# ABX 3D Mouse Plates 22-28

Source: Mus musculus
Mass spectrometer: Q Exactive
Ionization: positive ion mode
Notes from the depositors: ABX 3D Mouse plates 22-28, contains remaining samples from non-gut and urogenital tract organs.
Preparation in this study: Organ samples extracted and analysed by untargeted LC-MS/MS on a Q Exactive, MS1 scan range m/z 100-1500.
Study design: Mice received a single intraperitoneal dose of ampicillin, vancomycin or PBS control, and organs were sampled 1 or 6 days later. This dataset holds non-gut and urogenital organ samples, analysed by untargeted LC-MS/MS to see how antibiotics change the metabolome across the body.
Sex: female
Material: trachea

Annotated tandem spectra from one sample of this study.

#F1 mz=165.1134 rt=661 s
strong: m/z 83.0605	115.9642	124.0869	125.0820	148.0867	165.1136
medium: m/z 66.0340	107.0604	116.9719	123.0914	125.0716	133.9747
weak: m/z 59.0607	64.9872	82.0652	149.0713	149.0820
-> Composition C8H13N4+; not identified further. (p = 1.00).
Peak formulas, by exact mass: 165.1136 precursor; 149.0820 C7H9N4+ (CH4 lost); 148.0867 C8H10N3+ (NH3 lost); 125.0820 C5H9N4+ (C3H4 lost); 124.0869 C6H10N3+ (C2H3N lost); 123.0914 C7H11N2+ (CH2N2 lost); 107.0604 C6H7N2+ (C2H6N2 lost); 83.0605 C4H7N2+ (C4H6N2 lost); 82.0652 C5H8N+ (C3H5N3 lost); 66.0340 C4H4N+ (C4H9N3 lost); 59.0607 C2H7N2+ (C6H6N2 lost)

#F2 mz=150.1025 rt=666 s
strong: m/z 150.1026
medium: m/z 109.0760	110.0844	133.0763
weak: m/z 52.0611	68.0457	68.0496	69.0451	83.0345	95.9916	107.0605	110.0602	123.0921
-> Composition C8H12N3+; not identified further. (p = 1.00).
Peak formulas, by exact mass: 150.1026 precursor; 133.0763 C8H9N2+ (NH3 lost); 123.0921 C7H11N2+ (HCN lost); 109.0760 C6H9N2+ (C2H3N lost); 107.0605 C6H7N2+ (C2H5N lost); 69.0451 C3H5N2+ (C5H7N lost); 68.0496 C4H6N+ (C4H6N2 lost)

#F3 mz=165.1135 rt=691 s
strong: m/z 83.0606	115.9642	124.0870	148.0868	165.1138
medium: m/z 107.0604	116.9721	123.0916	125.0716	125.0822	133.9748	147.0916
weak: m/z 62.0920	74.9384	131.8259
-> Composition C8H13N4+; not identified further. (p = 1.00).
Peak formulas, by exact mass: 165.1138 precursor; 148.0868 C8H10N3+ (NH3 lost); 125.0822 C5H9N4+ (C3H4 lost); 124.0870 C6H10N3+ (C2H3N lost); 123.0916 C7H11N2+ (CH2N2 lost); 107.0604 C6H7N2+ (C2H6N2 lost); 83.0606 C4H7N2+ (C4H6N2 lost)

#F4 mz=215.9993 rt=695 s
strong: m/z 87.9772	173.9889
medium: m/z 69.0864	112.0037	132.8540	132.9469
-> No confident match or formula.

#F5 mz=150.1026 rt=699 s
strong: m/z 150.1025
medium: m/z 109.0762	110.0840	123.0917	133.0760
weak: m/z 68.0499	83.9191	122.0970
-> Composition C8H12N3+; not identified further. (p = 1.00).
Peak formulas, by exact mass: 150.1025 precursor; 133.0760 C8H9N2+ (NH3 lost); 123.0917 C7H11N2+ (HCN lost); 109.0762 C6H9N2+ (C2H3N lost); 68.0499 C4H6N+ (C4H6N2 lost)

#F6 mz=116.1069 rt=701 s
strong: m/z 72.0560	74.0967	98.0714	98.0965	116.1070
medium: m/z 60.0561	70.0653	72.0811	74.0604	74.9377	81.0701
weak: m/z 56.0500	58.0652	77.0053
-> Composition C6H14NO+; not identified further. (p = 1.00).
Peak formulas, by exact mass: 116.1070 precursor; 98.0965 C6H12N+ (H2O lost); 81.0701 C6H9+ (H2O + NH3 lost); 74.0967 C4H12N+ (C2H2O lost); 72.0811 C4H10N+ (C2H4O lost); 70.0653 C4H8N+ (C2H6O lost); 58.0652 C3H8N+ (C3H6O lost); 56.0500 C3H6N+ (C3H8O lost)

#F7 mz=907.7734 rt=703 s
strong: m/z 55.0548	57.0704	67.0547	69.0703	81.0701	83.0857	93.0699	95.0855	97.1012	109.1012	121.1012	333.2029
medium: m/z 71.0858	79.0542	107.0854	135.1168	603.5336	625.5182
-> Ion formula probably C57H104NaO6+.
Peak formulas, by exact mass: 333.2029 C18H30NaO4+; 135.1168 C10H15+; 121.1012 C9H13+; 109.1012 C8H13+; 107.0854 C8H11+; 97.1012 C7H13+; 95.0855 C7H11+; 93.0699 C7H9+; 83.0857 C6H11+; 81.0701 C6H9+; 79.0542 C6H7+; 71.0858 C5H11+; 69.0703 C5H9+; 67.0547 C5H7+; 57.0704 C4H9+; 55.0548 C4H7+

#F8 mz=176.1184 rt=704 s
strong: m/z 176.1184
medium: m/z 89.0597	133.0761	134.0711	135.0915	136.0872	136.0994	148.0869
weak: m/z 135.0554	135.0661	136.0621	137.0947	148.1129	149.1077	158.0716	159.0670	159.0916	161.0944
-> Composition C10H14N3+; not identified further. (p = 0.93).
Peak formulas, by exact mass: 176.1184 precursor; 161.0944 C9H11N3+•; 159.0916 C10H11N2+ (NH3 lost); 149.1077 C9H13N2+ (HCN lost); 148.0869 C8H10N3+ (C2H4 lost); 137.0947 C7H11N3+•; 136.0994 C8H12N2+•; 136.0872 C7H10N3+ (C3H4 lost); 135.0915 C8H11N2+ (C2H3N lost); 134.0711 C7H8N3+ (C3H6 lost); 133.0761 C8H9N2+ (C2H5N lost)

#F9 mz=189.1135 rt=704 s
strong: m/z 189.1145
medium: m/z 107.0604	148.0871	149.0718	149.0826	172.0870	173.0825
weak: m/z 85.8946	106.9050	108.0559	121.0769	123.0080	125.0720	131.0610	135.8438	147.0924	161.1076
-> Composition C10H13N4+; not identified further. Possibly formed in the source. (p = 1.00).
Peak formulas, by exact mass: 189.1145 precursor; 173.0825 C9H9N4+ (CH4 lost); 172.0870 C10H10N3+ (NH3 lost); 149.0826 C7H9N4+ (C3H4 lost); 148.0871 C8H10N3+ (C2H3N lost); 147.0924 C9H11N2+ (CH2N2 lost); 131.0610 C8H7N2+ (C2H6N2 lost); 121.0769 C7H9N2+ (C3H4N2 lost); 108.0559 C5H6N3+ (C5H7N lost); 107.0604 C6H7N2+ (C4H6N2 lost)

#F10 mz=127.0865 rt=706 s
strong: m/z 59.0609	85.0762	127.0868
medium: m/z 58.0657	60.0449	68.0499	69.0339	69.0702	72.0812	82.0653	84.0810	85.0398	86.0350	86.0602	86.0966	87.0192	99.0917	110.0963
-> Composition C6H11N2O+; not identified further. (p = 1.00).
Peak formulas, by exact mass: 127.0868 precursor; 99.0917 C5H11N2+ (CO lost); 86.0602 C4H8NO+ (C2H3N lost); 85.0762 C4H9N2+ (C2H2O lost); 85.0398 C3H5N2O+ (C3H6 lost); 84.0810 C5H10N+ (HNCO lost); 82.0653 C5H8N+ (CH3NO lost); 72.0812 C4H10N+ (C2HNO lost); 69.0702 C5H9+ (CH2N2O lost); 69.0339 C4H5O+ (C2H6N2 lost); 68.0499 C4H6N+ (C2H5NO lost); 60.0449 C2H6NO+ (C4H5N lost); 59.0609 C2H7N2+ (C4H4O lost); 58.0657 C3H8N+ (C3H3NO lost)

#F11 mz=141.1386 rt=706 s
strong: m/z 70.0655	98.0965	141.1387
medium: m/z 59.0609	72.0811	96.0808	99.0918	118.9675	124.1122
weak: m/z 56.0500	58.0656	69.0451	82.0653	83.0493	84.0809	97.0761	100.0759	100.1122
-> Composition C8H17N2+; not identified further. (p = 0.99).
Peak formulas, by exact mass: 141.1387 precursor; 124.1122 C8H14N+ (NH3 lost); 100.1122 C6H14N+ (C2H3N lost); 99.0918 C5H11N2+ (C3H6 lost); 98.0965 C6H12N+ (C2H5N lost); 97.0761 C5H9N2+ (C3H8 lost); 96.0808 C6H10N+ (C2H7N lost); 84.0809 C5H10N+ (C3H7N lost); 82.0653 C5H8N+ (C3H9N lost); 72.0811 C4H10N+ (C4H7N lost); 70.0655 C4H8N+ (C4H9N lost); 69.0451 C3H5N2+ (C5H12 lost); 59.0609 C2H7N2+ (C6H10 lost); 58.0656 C3H8N+ (C5H9N lost); 56.0500 C3H6N+ (C5H11N lost)

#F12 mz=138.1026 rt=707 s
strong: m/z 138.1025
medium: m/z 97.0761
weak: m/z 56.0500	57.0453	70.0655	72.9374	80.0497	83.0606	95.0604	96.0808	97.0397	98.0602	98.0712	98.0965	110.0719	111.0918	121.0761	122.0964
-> Composition C7H12N3+; not identified further. (p = 1.00).
Peak formulas, by exact mass: 138.1025 precursor; 121.0761 C7H9N2+ (NH3 lost); 111.0918 C6H11N2+ (HCN lost); 110.0719 C5H8N3+ (C2H4 lost); 98.0965 C6H12N+ (CN2 lost); 98.0712 C4H8N3+ (C3H4 lost); 97.0761 C5H9N2+ (C2H3N lost); 96.0808 C6H10N+ (CH2N2 lost); 95.0604 C5H7N2+ (C2H5N lost); 83.0606 C4H7N2+ (C3H5N lost); 80.0497 C5H6N+ (C2H6N2 lost); 70.0655 C4H8N+ (C3H4N2 lost); 57.0453 C2H5N2+ (C5H7N lost); 56.0500 C3H6N+ (C4H6N2 lost)
